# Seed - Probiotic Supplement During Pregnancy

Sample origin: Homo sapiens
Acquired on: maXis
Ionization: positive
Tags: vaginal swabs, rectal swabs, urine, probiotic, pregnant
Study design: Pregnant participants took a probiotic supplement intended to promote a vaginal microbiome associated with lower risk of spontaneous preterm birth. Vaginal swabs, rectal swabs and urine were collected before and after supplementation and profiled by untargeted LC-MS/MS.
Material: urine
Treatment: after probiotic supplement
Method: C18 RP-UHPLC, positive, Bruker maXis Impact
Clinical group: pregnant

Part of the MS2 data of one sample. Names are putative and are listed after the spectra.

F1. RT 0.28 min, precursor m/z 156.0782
strong (>30%): 110.0719 [C5H8N3+ histidine immonium] 83.0608 [C4H7N2+ from *Cc1cnc[nH]1]
medium (5-30%): 93.0454 [C5H5N2+ (loss of CH5NO2)] 82.0537 81.0451 [C4H5N2+ from *Cc1cnc[nH]1] 95.0607 [C5H7N2+ (loss of CH3NO2)] 111.0743 111.0575
F2. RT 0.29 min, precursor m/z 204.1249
strong (>30%): 85.0289 [C4H5O2+ (loss of C5H13NO2)]
medium (5-30%): 100.0767 [C5H10NO+ (loss of C4H8O3)] 204.1250 [precursor] 84.0811 [C5H10N+ (loss of C4H8O4)] 144.1028 [C7H14NO2+ (loss of C2H4O2)] 98.9870
weak (<5%): 158.1299 71.0606 126.0920 [C7H12NO+ (loss of C2H6O3)] 98.0601 [C5H8NO+ (loss of C4H10O3)] 70.0646
F3. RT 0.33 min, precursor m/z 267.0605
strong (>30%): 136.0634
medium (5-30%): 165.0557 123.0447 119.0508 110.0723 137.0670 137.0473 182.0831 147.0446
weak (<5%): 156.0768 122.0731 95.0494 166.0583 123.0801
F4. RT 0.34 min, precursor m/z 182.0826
strong (>30%): 91.0546 [C7H7+ benzyl/tropylium] 119.0498 [C8H7O+ (loss of CH5NO2)] 136.0767 [C8H10NO+ tyrosine immonium] 123.0450 [C7H7O2+ (loss of C2H5NO)] 95.0494 [C6H7O+ from *c1ccc(O)cc1]
medium (5-30%): 107.0498 [C7H7O+ hydroxybenzyl] 148.0417 92.0578 137.0805 77.0386 [C6H5+ phenyl] 147.0462 118.0659 [C8H8N+ (loss of CH2O2 + H2O)] 120.0533
weak (<5%): 109.0664 [C7H9O+ from *Cc1ccc(O)cc1] 124.0485 103.0544 [C8H7+ (loss of CH5NO3)] 105.0455 65.0392 [C5H5+ (loss of C4H7NO3)]
F5. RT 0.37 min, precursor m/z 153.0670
strong (>30%): 153.0671 [precursor] 108.0450 [C6H6NO+ (loss of CH3NO)] 136.0405 [C7H6NO2+ (loss of NH3)] 110.0606 [C6H8NO+ (loss of HNCO)]
medium (5-30%): 92.0503 [C6H6N+ (loss of CH3NO2)] 126.0555 [C6H8NO2+ (loss of HCN)] 78.0341 [C5H4N+ (loss of C2H5NO2)] 122.0244 [C6H4NO2+ (loss of CH5N)] 80.0499 [C5H6N+ (loss of C2H3NO2)] 135.0565 [C7H7N2O+ (loss of H2O)] 96.0441 [C5H6NO+ (loss of C2H3NO)] 109.0502
weak (<5%): 111.0629 137.0430 95.0379 67.0419 95.0145 [C5H3O2+ (loss of C2H6N2)] 65.0396 [C5H5+ (loss of C2H4N2O2)]
F6. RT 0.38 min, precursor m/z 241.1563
strong (>30%): 241.1565 [precursor]
medium (5-30%): 196.0986 [C10H14NO3+ (loss of C2H7N)]
weak (<5%): 84.0815 [C5H10N+ (loss of C7H11NO3)] 128.1074 [C7H14NO+ (loss of C5H7NO2)] 144.1030 [C7H14NO2+ (loss of C5H7NO)] 114.0567 [C5H8NO2+ (loss of C7H13NO)] 197.1028 213.1591 182.0686 136.0761 [C8H10NO+ (loss of C4H11NO2)] 100.1127 [C6H14N+ (loss of C6H7NO3)] 155.0584
F7. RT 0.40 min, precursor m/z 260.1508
strong (>30%): 85.0290 [C4H5O2+ (loss of C8H17NO3)] 99.0448 [C5H7O2+ (loss of C7H15NO3)]
medium (5-30%): 114.0669 260.1468 144.1031 [C7H14NO2+ (loss of C5H8O3)] 201.0798
weak (<5%): 136.0779 153.0687 146.0287 135.0580 83.0488
F8. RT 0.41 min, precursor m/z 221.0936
strong (>30%): 130.0662 [C9H8N+ (loss of C2H5NO3)] 158.0616 [C10H8NO+ (loss of CH5NO2)] 132.0453 [C8H6NO+ (loss of C3H7NO2)] 157.0775 [C10H9N2+ (loss of CH2O2 + H2O)]
medium (5-30%): 131.0675 85.0296 [C4H5O2+ (loss of C7H8N2O)] 159.0655 175.0880 [C10H11N2O+ (loss of CH2O2)] 203.0849
weak (<5%): 84.0437 142.0638 103.0562 88.0389 140.0505 185.0722 133.0470 148.0763 104.0510
F9. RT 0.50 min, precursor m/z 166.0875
strong (>30%): 120.0817 [C8H10N+ phenylalanine immonium] 103.0550 [C8H7+ (loss of CH5NO2)]
medium (5-30%): 121.0849 110.0356 93.0703 [C7H9+ from *Cc1ccccc1] 104.0580 91.0545 [C7H7+ benzyl/tropylium]
weak (<5%): 77.0384 79.0543 [C6H7+ from *c1ccccc1] 119.0728 105.0455
F10. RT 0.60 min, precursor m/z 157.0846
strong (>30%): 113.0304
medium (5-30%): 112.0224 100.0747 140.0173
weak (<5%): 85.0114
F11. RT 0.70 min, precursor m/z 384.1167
strong (>30%): 252.0742 [C9H10N5O4+ from *n1cnc2c(NC(CC(=O)O)C(=O)O)ncnc21]
medium (5-30%): 162.0782 234.0625 188.0594 [C10H8N2O2+•] 206.0704 [C10H10N2O3+•] 192.0538 [C7H6N5O2+ (loss of C7H12O6)] 253.0814 136.0627 [C5H6N5+ protonated adenine] 193.0448
weak (<5%): 163.0788 235.0660 137.0496 189.0641
F12. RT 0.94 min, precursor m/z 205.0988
strong (>30%): 118.0659 [C8H8N+ from *c1c[nH]c2ccccc12] 146.0611 [C9H8NO+ (loss of C2H5NO)] 143.0738 [C10H9N+•] 144.0813 [C10H10N+ (loss of CH3NO2)]
medium (5-30%): 132.0815 [C9H10N+ from *Cc1c[nH]c2ccccc12] 142.0659 [C10H8N+ (loss of CH5NO2)] 130.0660 [C9H8N+ indolylmethyl (quinolinium)] 170.0613 [C11H8NO+ (loss of H2O + NH3)] 115.0547 [C9H7+ (loss of C2H6N2O2)] 188.0722 [C11H10NO2+ (loss of NH3)] 117.0602 159.0929 [C10H11N2+ tryptophan immonium] 147.0643 91.0552 [C7H7+ (loss of C4H6N2O2)] 147.0930 119.0702
weak (<5%): 145.0860 155.0611

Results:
F1 (156.0782): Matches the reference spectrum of histidine. Formula C6H9N3O2, ion [M+H]+, structure NC(Cc1cnc[nH]1)C(=O)O. Class: Organic acids and derivatives > Carboxylic acids and derivatives.
F2 (204.1249): The ion is C9H18NO4+.
F3 (267.0605): No annotation.
F4 (182.0826): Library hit: Tyrosine; C9H11NO3; [M+H]+; OC(=O)C(N)Cc1ccc(O)cc1.
F5 (153.0670): N1-Methyl-2-pyridone-5-carboxamide, Cn1cc(C(N)=O)ccc1=O; C7H8N2O2, [M+H]+. No standard was run. Likely class: Pyridines and derivatives.
Structure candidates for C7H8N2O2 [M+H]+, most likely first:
- N1-Methyl-2-pyridone-5-carboxamide, Cn1cc(C(N)=O)ccc1=O 0.97
- other 0.03
F6 (241.1563): The ion is C12H21N2O3+.
F7 (260.1508): [M+H]+ of CAR 5:1;O, C12H21NO5 (rule-based lipid annotation).
F8 (221.0936): Ion C11H13N2O3+, likely [M+H]+ of C11H12N2O3; structure open. Likely class: Indoles and derivatives.
Structure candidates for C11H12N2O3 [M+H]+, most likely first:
- Oxindolylalanine, NC(CC1C(=O)Nc2ccccc21)C(=O)O 0.39
- 2-amino-3-(3-hydroxyindol-3-yl)propanoic acid, NC(CC1(O)C=Nc2ccccc21)C(=O)O 0.05
- 2-(3-amino-2-oxo-3,4-dihydro-1H-quinolin-4-yl)acetic acid, NC1C(=O)Nc2ccccc2C1CC(=O)O 0.04
- NC1CC2(O)C(O)c3ccccc3N2C1=O (in silico) 0.03
- other 0.49
F9 (166.0875): C9H11NO2, seen as [M+H]+. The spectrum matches Phenylalanine, NC(Cc1ccccc1)C(=O)O (MSI level 2).
F10 (157.0846): Unknown.
F11 (384.1167): [M+H]+, C14H17N5O8, O=C(O)CC(Nc1ncnc2c1ncn2C1OC(CO)C(O)C1O)C(=O)O, S-N6-succinyladenosine [level 2]. Belongs to Purine nucleosides.
F12 (205.0988): [M+H]+ of Tryptophan (C11H12N2O2); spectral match. NC(Cc1c[nH]c2ccccc12)C(=O)O
